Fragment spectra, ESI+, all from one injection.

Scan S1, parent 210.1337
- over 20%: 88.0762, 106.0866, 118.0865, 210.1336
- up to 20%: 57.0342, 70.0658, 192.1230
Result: Composition C8H20NO5+; not identified further. Class: Organonitrogen compounds. RT 38 s.
Peaks:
  57.0342 C3H5O+ loss of C5H15NO4
  70.0658 C4H8N+ loss of C4H12O5
  88.0762 C4H10NO+ loss of C4H10O4
  106.0866 C4H12NO2+ loss of C4H8O3
  118.0865 C5H12NO2+ loss of C3H8O3
  192.1230 C8H18NO4+ loss of H2O
  210.1336 C8H20NO5+ precursor

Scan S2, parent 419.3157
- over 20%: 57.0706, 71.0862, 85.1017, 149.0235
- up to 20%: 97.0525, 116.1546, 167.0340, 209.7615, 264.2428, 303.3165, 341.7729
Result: Best formula C26H42O4 as [M+H]+; not identified further. RT 9 s.
Peaks:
  57.0706 C4H9+
  71.0862 C5H11+
  85.1017 C6H13+
  149.0235 C8H5O3+

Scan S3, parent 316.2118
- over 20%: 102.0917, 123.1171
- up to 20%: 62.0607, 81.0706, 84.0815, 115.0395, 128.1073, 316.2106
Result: Ion C16H30NO5+, likely [M+H]+ of C16H29NO5; structure open. Class: Fatty Acyls. RT 123 s.
Possible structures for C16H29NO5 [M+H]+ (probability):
  COC(=O)CCC(=O)OCCN1C(C)(C)CC(O)CC1(C)C: 11%
  CC1(C)CC(OC(=O)CCCC(=O)O)CC(C)(C)N1CCO (in silico): 3%
  COC(=O)CCC(=O)OC1CC(C)(C)N(CCO)C(C)(C)C1 (in silico): 3%
  none of these: 83%
Peaks:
  62.0607 C2H8NO+
  81.0706 C6H9+
  102.0917 C5H12NO+
  123.1171 C9H15+ loss of C7H15NO5
  128.1073 C7H14NO+ loss of C9H16O4
  316.2106 C16H30NO5+ precursor

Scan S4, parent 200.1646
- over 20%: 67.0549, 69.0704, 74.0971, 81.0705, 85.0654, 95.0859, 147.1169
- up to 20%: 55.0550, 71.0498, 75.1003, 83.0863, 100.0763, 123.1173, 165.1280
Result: Composition C11H22NO2+; not identified further. RT 355 s.
Peaks:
  55.0550 C4H7+ loss of C7H15NO2
  67.0549 C5H7+ loss of C6H15NO2
  69.0704 C5H9+ loss of C6H13NO2
  71.0498 C4H7O+ loss of C7H15NO
  74.0971 C4H12N+ loss of C7H10O2
  81.0705 C6H9+ loss of C5H13NO2
  83.0863 C6H11+ loss of C5H11NO2
  85.0654 C5H9O+ loss of C6H13NO
  95.0859 C7H11+ loss of C4H11NO2
  100.0763 C5H10NO+ loss of C6H12O
  123.1173 C9H15+ loss of C2H7NO2
  147.1169 C11H15+ loss of 2 H2O + NH3
  165.1280 C11H17O+ loss of H2O + NH3

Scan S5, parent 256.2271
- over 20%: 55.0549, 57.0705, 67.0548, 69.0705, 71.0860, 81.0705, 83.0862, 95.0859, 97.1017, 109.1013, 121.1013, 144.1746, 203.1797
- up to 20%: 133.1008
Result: Composition C15H30NO2+; not identified further. RT 581 s.
Peaks:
  55.0549 C4H7+
  57.0705 C4H9+ loss of C11H21NO2
  67.0548 C5H7+ loss of C10H23NO2
  69.0705 C5H9+ loss of C10H21NO2
  71.0860 C5H11+ loss of C10H19NO2
  81.0705 C6H9+ loss of C9H21NO2
  83.0862 C6H11+ loss of C9H19NO2
  95.0859 C7H11+ loss of C8H19NO2
  97.1017 C7H13+ loss of C8H17NO2
  109.1013 C8H13+ loss of C7H17NO2
  121.1013 C9H13+ loss of C6H17NO2
  133.1008 C10H13+ loss of C5H17NO2
  203.1797 C15H23+ loss of 2 H2O + NH3

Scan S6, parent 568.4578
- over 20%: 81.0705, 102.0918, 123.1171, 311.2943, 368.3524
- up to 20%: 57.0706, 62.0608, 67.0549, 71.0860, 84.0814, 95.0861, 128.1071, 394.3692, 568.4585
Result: Composition C33H62NO6+; not identified further. Class: Fatty Acyls. RT 630 s.
Peaks:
  57.0706 C4H9+
  62.0608 C2H8NO+
  67.0549 C5H7+
  81.0705 C6H9+
  84.0814 C5H10N+
  95.0861 C7H11+
  102.0918 C5H12NO+
  123.1171 C9H15+
  311.2943 C20H39O2+
  368.3524 C23H46NO2+
  394.3692 C25H48NO2+ loss of C8H14O4
  568.4585 C33H62NO6+ precursor

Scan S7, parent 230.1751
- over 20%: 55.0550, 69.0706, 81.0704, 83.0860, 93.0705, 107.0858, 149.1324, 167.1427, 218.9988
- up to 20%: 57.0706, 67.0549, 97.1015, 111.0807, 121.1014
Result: Composition C12H24NO3+; not identified further. RT 652 s.
Peaks:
  55.0550 C4H7+ loss of C8H17NO3
  57.0706 C4H9+ loss of C8H15NO3
  67.0549 C5H7+ loss of C7H17NO3
  69.0706 C5H9+ loss of C7H15NO3
  81.0704 C6H9+ loss of C6H15NO3
  83.0860 C6H11+ loss of C6H13NO3
  93.0705 C7H9+ loss of C5H15NO3
  97.1015 C7H13+ loss of C5H11NO3
  107.0858 C8H11+ loss of C4H13NO3
  111.0807 C7H11O+ loss of C5H13NO2
  121.1014 C9H13+ loss of C3H11NO3
  149.1324 C11H17+ loss of CH7NO3
  167.1427 C11H19O+ loss of CH5NO2

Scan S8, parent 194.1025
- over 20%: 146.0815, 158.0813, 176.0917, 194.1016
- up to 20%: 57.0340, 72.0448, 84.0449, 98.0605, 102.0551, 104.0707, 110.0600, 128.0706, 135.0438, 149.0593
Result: Composition C7H16NO5+; not identified further. RT 36 s.
Peaks:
  57.0340 C3H5O+ loss of C4H11NO4
  72.0448 C3H6NO+ loss of C4H10O4
  84.0449 C4H6NO+ loss of C3H10O4
  98.0605 C5H8NO+ loss of C2H8O4
  102.0551 C4H8NO2+ loss of C3H8O3
  104.0707 C4H10NO2+ loss of C3H6O3
  110.0600 C6H8NO+ loss of CH8O4
  128.0706 C6H10NO2+ loss of CH6O3
  146.0815 C6H12NO3+ loss of CH4O2
  158.0813 C7H12NO3+ loss of 2 H2O
  176.0917 C7H14NO4+ loss of H2O
  194.1016 C7H16NO5+ precursor

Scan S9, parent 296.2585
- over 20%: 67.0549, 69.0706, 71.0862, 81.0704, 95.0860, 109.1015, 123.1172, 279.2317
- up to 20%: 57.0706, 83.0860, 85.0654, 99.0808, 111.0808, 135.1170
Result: Composition C18H34NO2+; not identified further. RT 620 s.
Peaks:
  57.0706 C4H9+
  67.0549 C5H7+
  69.0706 C5H9+
  71.0862 C5H11+
  81.0704 C6H9+
  83.0860 C6H11+
  85.0654 C5H9O+
  95.0860 C7H11+
  99.0808 C6H11O+ loss of C12H23NO
  109.1015 C8H13+ loss of C10H21NO2
  111.0808 C7H11O+ loss of C11H23NO
  123.1172 C9H15+ loss of C9H19NO2
  135.1170 C10H15+ loss of C8H19NO2
  279.2317 C18H31O2+ loss of NH3

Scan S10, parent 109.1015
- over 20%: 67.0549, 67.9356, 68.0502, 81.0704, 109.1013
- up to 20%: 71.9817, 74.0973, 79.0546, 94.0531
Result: Composition C8H13+; not identified further. Possibly formed in the source. RT 203 s.
Peaks:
  67.0549 C5H7+ loss of C3H6
  79.0546 C6H7+ loss of C2H6
  81.0704 C6H9+ loss of C2H4
  109.1013 C8H13+ precursor

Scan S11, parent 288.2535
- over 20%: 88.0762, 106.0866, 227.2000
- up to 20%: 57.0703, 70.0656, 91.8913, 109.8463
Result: Lauryl diethanolamide, CCCCCCCCCCCC(=O)N(CCO)CCO or a close isomer (C16H33NO3, [M+H]+). Class: Fatty Acyls. RT 582 s.
Possible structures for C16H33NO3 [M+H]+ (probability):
  Lauryl diethanolamide, CCCCCCCCCCCC(=O)N(CCO)CCO: 16%
  none of these: 84%
Peaks:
  57.0703 C4H9+
  70.0656 C4H8N+
  88.0762 C4H10NO+
  106.0866 C4H12NO2+ loss of C12H22O

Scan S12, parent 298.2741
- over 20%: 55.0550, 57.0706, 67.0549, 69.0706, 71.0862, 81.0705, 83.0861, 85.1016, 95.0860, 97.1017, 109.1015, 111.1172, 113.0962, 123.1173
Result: Composition C18H36NO2+; not identified further. RT 637 s.
Peaks:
  55.0550 C4H7+
  57.0706 C4H9+
  67.0549 C5H7+
  69.0706 C5H9+
  71.0862 C5H11+
  81.0705 C6H9+
  83.0861 C6H11+
  85.1016 C6H13+
  95.0860 C7H11+
  97.1017 C7H13+
  109.1015 C8H13+ loss of C10H23NO2
  111.1172 C8H15+ loss of C10H21NO2
  113.0962 C7H13O+ loss of C11H23NO
  123.1173 C9H15+ loss of C9H21NO2

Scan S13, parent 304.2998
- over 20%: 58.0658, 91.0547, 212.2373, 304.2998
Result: Benzododecinium, CCCCCCCCCCCC[N+](C)(C)Cc1ccccc1 or a close isomer (C21H38N, [M]+). Class: Benzene and substituted derivatives. RT 555 s.
Possible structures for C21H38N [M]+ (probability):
  Benzododecinium, CCCCCCCCCCCC[N+](C)(C)Cc1ccccc1: 97%
  none of these: 3%
Peaks:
  58.0658 C3H8N+
  91.0547 C7H7+
  212.2373 C14H30N+ loss of C7H8
  304.2998 C21H38N+ precursor

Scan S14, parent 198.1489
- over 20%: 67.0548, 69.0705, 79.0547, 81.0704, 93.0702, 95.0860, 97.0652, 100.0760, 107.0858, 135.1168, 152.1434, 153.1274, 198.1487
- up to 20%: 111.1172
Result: Composition C11H20NO2+; not identified further. RT 333 s.
Peaks:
  67.0548 C5H7+ loss of C6H13NO2
  69.0705 C5H9+ loss of C6H11NO2
  79.0547 C6H7+ loss of C5H13NO2
  81.0704 C6H9+ loss of C5H11NO2
  93.0702 C7H9+ loss of C4H11NO2
  95.0860 C7H11+ loss of C4H9NO2
  97.0652 C6H9O+ loss of C5H11NO
  100.0760 C5H10NO+ loss of C6H10O
  107.0858 C8H11+ loss of C3H9NO2
  111.1172 C8H15+ loss of C3H5NO2
  135.1168 C10H15+ loss of CH5NO2
  152.1434 C10H18N+ loss of CH2O2
  153.1274 C10H17O+ loss of CH3NO
  198.1487 C11H20NO2+ precursor

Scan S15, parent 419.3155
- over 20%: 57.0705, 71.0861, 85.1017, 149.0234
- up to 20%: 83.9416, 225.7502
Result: Formula only (level 4): C26H42O4, [M+H]+. RT 60 s.
Peaks:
  57.0705 C4H9+
  71.0861 C5H11+
  85.1017 C6H13+
  149.0234 C8H5O3+

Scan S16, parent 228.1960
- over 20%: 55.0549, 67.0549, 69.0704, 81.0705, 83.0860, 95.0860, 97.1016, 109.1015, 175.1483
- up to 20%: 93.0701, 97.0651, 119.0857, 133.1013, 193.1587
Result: Composition C13H26NO2+; not identified further. RT 479 s.
Peaks:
  55.0549 C4H7+ loss of C9H19NO2
  67.0549 C5H7+ loss of C8H19NO2
  69.0704 C5H9+ loss of C8H17NO2
  81.0705 C6H9+ loss of C7H17NO2
  83.0860 C6H11+ loss of C7H15NO2
  93.0701 C7H9+ loss of C6H17NO2
  95.0860 C7H11+ loss of C6H15NO2
  97.0651 C6H9O+ loss of C7H17NO
  97.1016 C7H13+ loss of C6H13NO2
  109.1015 C8H13+ loss of C5H13NO2
  119.0857 C9H11+ loss of C4H15NO2
  133.1013 C10H13+ loss of C3H13NO2
  175.1483 C13H19+ loss of 2 H2O + NH3
  193.1587 C13H21O+ loss of H2O + NH3

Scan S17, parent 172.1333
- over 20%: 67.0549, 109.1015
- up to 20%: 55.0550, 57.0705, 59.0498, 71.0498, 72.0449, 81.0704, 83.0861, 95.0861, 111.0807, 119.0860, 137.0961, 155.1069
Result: Composition C9H18NO2+; not identified further. RT 657 s.
Peaks:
  55.0550 C4H7+ loss of C5H11NO2
  57.0705 C4H9+ loss of C5H9NO2
  59.0498 C3H7O+ loss of C6H11NO
  67.0549 C5H7+ loss of C4H11NO2
  71.0498 C4H7O+ loss of C5H11NO
  81.0704 C6H9+ loss of C3H9NO2
  83.0861 C6H11+ loss of C3H7NO2
  95.0861 C7H11+ loss of C2H7NO2
  109.1015 C8H13+ loss of CH5NO2
  119.0860 C9H11+ loss of 2 H2O + NH3
  137.0961 C9H13O+ loss of H2O + NH3
  155.1069 C9H15O2+ loss of NH3

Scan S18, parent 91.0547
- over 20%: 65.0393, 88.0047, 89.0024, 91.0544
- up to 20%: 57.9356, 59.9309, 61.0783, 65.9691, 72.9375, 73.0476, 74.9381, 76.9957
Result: Unknown. RT 333 s.

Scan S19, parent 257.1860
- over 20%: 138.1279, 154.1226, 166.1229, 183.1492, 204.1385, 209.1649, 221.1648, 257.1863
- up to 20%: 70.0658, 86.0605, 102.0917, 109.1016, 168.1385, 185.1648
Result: Ion C13H25N2O3+, likely [M+H]+ of C13H24N2O3; structure open. RT 190 s.
Peaks:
  70.0658 C4H8N+ loss of C9H17NO3
  86.0605 C4H8NO+ loss of C9H17NO2
  102.0917 C5H12NO+ loss of C8H13NO2
  109.1016 C8H13+ loss of C5H12N2O3
  138.1279 C9H16N+ loss of C4H9NO3
  154.1226 C9H16NO+ loss of C4H9NO2
  166.1229 C10H16NO+ loss of C3H9NO2
  168.1385 C10H18NO+ loss of C3H7NO2
  183.1492 C10H19N2O+ loss of C3H6O2
  185.1648 C10H21N2O+ loss of C3H4O2
  204.1385 C13H18NO+ loss of 2 H2O + NH3
  209.1649 C12H21N2O+ loss of CH4O2
  221.1648 C13H21N2O+ loss of 2 H2O
  257.1863 C13H25N2O3+ precursor

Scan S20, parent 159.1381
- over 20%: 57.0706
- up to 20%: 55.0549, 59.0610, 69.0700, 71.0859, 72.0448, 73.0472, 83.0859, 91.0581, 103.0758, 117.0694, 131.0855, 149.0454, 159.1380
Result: Ion C9H19O2+, likely [M+H]+ of C9H18O2; structure open. RT 9 s.
Possible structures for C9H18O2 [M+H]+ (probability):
  3,5,5-trimethyl-hexanoic acid, CC(CC(=O)O)CC(C)(C)C: 30%
  none of these: 70%
Peaks:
  57.0706 C4H9+ loss of C5H10O2
  83.0859 C6H11+ loss of C3H8O2
  159.1380 C9H19O2+ precursor

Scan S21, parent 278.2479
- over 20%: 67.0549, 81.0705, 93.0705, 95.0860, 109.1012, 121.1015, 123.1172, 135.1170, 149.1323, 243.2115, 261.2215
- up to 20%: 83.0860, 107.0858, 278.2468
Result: Composition C18H32NO+; not identified further. Class: Fatty Acyls. RT 655 s.
Peaks:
  67.0549 C5H7+
  81.0705 C6H9+ loss of C12H23NO
  83.0860 C6H11+ loss of C12H21NO
  93.0705 C7H9+ loss of C11H23NO
  95.0860 C7H11+ loss of C11H21NO
  107.0858 C8H11+ loss of C10H21NO
  109.1012 C8H13+ loss of C10H19NO
  121.1015 C9H13+ loss of C9H19NO
  123.1172 C9H15+ loss of C9H17NO
  135.1170 C10H15+ loss of C8H17NO
  149.1323 C11H17+ loss of C7H15NO
  243.2115 C18H27+ loss of H2O + NH3
  261.2215 C18H29O+ loss of NH3
  278.2468 C18H32NO+ precursor

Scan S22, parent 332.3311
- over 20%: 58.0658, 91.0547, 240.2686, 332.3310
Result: Benzyl-dimethyl-tetradecylammonium, CCCCCCCCCCCCCC[N+](C)(C)Cc1ccccc1 or a close isomer (C23H42N, [M]+). Class: Benzene and substituted derivatives. RT 599 s.
Possible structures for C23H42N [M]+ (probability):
  Benzyl-dimethyl-tetradecylammonium, CCCCCCCCCCCCCC[N+](C)(C)Cc1ccccc1: 97%
  none of these: 3%
Peaks:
  58.0658 C3H8N+
  91.0547 C7H7+
  240.2686 C16H34N+ loss of C7H8
  332.3310 C23H42N+ precursor

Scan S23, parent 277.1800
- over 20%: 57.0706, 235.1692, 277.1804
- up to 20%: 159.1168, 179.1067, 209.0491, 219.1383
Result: Composition C17H25O3+; not identified further. RT 640 s.
Peaks:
  57.0706 C4H9+
  179.1067 C11H15O2+ loss of C6H10O
  235.1692 C15H23O2+ loss of C2H2O
  277.1804 C17H25O3+ precursor

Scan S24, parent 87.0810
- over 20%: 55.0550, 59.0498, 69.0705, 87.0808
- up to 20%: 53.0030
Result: Ion C5H11O+, likely [M+H]+ of C5H10O; structure open. Class: Organooxygen compounds. RT 624 s.
Possible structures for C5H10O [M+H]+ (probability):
  Pentanal, CCCCC=O: 20%
  Isovaleraldehyde, CC(C)CC=O: 7%
  2-methylbutanal, CCC(C)C=O: 6%
  2-methyl-3-buten-2-ol, C=CC(C)(C)O: 5%
  none of these: 62%
Peaks:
  55.0550 C4H7+ loss of CH4O
  59.0498 C3H7O+ loss of C2H4
  69.0705 C5H9+ loss of H2O
  87.0808 C5H11O+ precursor

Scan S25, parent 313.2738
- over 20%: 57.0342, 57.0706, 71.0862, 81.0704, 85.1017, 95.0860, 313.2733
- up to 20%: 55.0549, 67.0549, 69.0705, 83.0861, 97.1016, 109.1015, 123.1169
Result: Composition C19H37O3+; not identified further. Class: Glycerolipids. RT 619 s.
Peaks:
  55.0549 C4H7+
  57.0342 C3H5O+
  57.0706 C4H9+
  67.0549 C5H7+
  69.0705 C5H9+
  71.0862 C5H11+
  81.0704 C6H9+
  83.0861 C6H11+
  85.1017 C6H13+
  95.0860 C7H11+
  97.1016 C7H13+
  109.1015 C8H13+
  123.1169 C9H15+ loss of C10H22O3
  313.2733 C19H37O3+ precursor

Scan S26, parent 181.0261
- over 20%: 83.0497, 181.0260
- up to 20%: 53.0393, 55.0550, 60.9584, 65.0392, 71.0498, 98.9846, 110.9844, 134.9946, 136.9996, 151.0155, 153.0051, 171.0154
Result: Composition C5H10O5P+; not identified further. RT 42 s.
Possible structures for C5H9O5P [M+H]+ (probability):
  O=P12OCC(CO)(CO1)CO2: 31%
  O=P1(O)OCC2(COC2)CO1 (in silico): 6%
  none of these: 63%
Peaks:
  55.0550 C4H7+ loss of CH3O5P
  65.0392 C5H5+ loss of H5O5P
  71.0498 C4H7O+ loss of CH3O4P
  83.0497 C5H7O+ loss of H3PO4
  98.9846 H4O4P+ loss of C5H6O
  151.0155 C4H8O4P+ loss of CH2O
  181.0260 C5H10O5P+ precursor

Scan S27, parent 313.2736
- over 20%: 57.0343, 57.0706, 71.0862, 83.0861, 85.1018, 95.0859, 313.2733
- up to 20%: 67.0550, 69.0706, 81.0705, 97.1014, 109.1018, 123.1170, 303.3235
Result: Composition C19H37O3+; not identified further. Class: Glycerolipids. RT 547 s.
Peaks:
  57.0343 C3H5O+
  57.0706 C4H9+
  67.0550 C5H7+
  69.0706 C5H9+
  71.0862 C5H11+
  81.0705 C6H9+
  83.0861 C6H11+
  85.1018 C6H13+
  95.0859 C7H11+
  97.1014 C7H13+
  109.1018 C8H13+
  123.1170 C9H15+ loss of C10H22O3
  313.2733 C19H37O3+ precursor

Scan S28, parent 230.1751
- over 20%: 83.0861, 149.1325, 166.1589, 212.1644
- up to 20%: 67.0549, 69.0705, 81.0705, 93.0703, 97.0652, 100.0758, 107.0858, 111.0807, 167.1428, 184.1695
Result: Ion C12H24NO3+, likely [M+H]+ of C12H23NO3; structure open. Class: Fatty Acyls. RT 385 s.
Possible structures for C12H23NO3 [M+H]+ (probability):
  12-amino-12-oxododecanoic acid, NC(=O)CCCCCCCCCCC(=O)O (in silico): 21%
  none of these: 79%
Peaks:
  67.0549 C5H7+ loss of C7H17NO3
  69.0705 C5H9+ loss of C7H15NO3
  81.0705 C6H9+ loss of C6H15NO3
  83.0861 C6H11+ loss of C6H13NO3
  93.0703 C7H9+ loss of C5H15NO3
  97.0652 C6H9O+ loss of C6H15NO2
  100.0758 C5H10NO+ loss of C7H14O2
  107.0858 C8H11+ loss of C4H13NO3
  111.0807 C7H11O+ loss of C5H13NO2
  149.1325 C11H17+ loss of CH7NO3
  166.1589 C11H20N+ loss of CH2O2 + H2O
  167.1428 C11H19O+ loss of CH5NO2
  184.1695 C11H22NO+ loss of CH2O2
  212.1644 C12H22NO2+ loss of H2O

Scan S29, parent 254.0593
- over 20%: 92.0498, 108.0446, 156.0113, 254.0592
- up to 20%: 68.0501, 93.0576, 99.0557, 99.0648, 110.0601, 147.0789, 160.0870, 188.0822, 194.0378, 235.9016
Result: Ion C10H12N3O3S+, likely [M+H]+ of C10H11N3O3S; structure open. Class: Benzene and substituted derivatives. RT 286 s.
Peaks:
  68.0501 C4H6N+ loss of C6H6N2O3S
  92.0498 C6H6N+ loss of C4H6N2O3S
  93.0576 C6H7N+•
  99.0557 C4H7N2O+ loss of C6H5NO2S
  108.0446 C6H6NO+ loss of C4H6N2O2S
  110.0601 C6H8NO+ loss of C4H4N2O2S
  147.0789 C8H9N3+•
  156.0113 C6H6NO2S+ loss of C4H6N2O
  160.0870 C9H10N3+ loss of CH2O3S
  188.0822 C10H10N3O+ loss of H2O2S
  194.0378 C8H8N3OS+ loss of C2H4O2
  254.0592 C10H12N3O3S+ precursor

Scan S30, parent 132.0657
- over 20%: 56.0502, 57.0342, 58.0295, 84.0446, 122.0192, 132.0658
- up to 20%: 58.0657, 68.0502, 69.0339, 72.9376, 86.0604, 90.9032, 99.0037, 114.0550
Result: Ion C5H10NO3+, likely [M+H]+ of C5H9NO3; structure open. RT 26 s.
Possible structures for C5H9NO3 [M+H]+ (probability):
  [2-(hydroxymethyl)-4,5-dihydro-1,3-oxazol-4-yl]methanol, OCC1=NC(CO)CO1: 32%
  2-(hydroxymethyl)-3,4-dihydro-2H-pyrrole-3,4-diol, OCC1N=CC(O)C1O: 6%
  [4-(hydroxymethyl)-5H-1,3-oxazol-4-yl]methanol, OCC1(CO)COC=N1: 6%
  5-(hydroxymethyl)-4,6-dihydro-1,3-oxazin-5-ol, OCC1(O)CN=COC1: 4%
  O=CN1CC(O)(CO)C1 (in silico): 3%
  none of these: 49%
Peaks:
  56.0502 C3H6N+ loss of C2H4O3
  57.0342 C3H5O+ loss of C2H5NO2
  58.0295 C2H4NO+ loss of C3H6O2
  58.0657 C3H8N+ loss of C2H2O3
  68.0502 C4H6N+ loss of CH2O2 + H2O
  69.0339 C4H5O+ loss of CH5NO2
  84.0446 C4H6NO+ loss of CH4O2
  86.0604 C4H8NO+ loss of CH2O2
  114.0550 C5H8NO2+ loss of H2O
  132.0658 C5H10NO3+ precursor

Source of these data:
Mass spectrometer: Q Exactive HF
Preparation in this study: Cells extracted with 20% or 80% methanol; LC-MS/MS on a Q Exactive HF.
Extract: 80% methanol
Run type: medium control
Medium: BG11
Data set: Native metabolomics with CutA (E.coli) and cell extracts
Keywords: Native metabolomics, CutA
Repository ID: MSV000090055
